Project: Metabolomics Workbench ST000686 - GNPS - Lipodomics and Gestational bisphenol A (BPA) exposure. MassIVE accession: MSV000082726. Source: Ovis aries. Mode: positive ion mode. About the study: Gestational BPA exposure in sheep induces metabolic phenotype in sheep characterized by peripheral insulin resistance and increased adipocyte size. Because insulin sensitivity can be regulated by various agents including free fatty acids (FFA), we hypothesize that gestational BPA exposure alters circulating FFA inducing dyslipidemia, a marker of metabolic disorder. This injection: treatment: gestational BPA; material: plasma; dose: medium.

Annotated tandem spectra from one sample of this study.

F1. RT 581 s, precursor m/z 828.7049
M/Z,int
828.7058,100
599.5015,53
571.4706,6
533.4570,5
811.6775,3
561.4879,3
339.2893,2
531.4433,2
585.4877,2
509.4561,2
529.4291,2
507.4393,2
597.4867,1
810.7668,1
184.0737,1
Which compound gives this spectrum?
Main product ions: 811.6775 C52H91O6+, 599.5015 C39H67O4+, 571.4706 C37H63O4+, 533.4570 C34H61O4+. [M+NH4]+ of TG 49:5, C52H90O6 (rule-based lipid annotation). Sum composition; the individual chains are not resolved.

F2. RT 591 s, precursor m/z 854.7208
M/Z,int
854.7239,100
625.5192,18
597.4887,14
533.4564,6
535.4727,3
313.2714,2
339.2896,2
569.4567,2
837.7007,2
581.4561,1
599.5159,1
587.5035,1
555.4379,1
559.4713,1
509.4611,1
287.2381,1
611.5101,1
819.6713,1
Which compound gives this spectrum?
triacylglycerol; TG 51:6; C54H92O6; [M+NH4]+.

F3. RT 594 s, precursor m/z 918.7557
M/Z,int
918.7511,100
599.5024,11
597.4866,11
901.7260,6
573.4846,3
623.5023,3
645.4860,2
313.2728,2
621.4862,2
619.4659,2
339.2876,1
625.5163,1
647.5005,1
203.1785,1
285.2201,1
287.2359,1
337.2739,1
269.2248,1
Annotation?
Assigned ions: 901.7260 C59H97O6+, 599.5024 C39H67O4+, 597.4866 C39H65O4+. [M+NH4]+ of TG 56:9, C59H96O6 (rule-based lipid annotation).
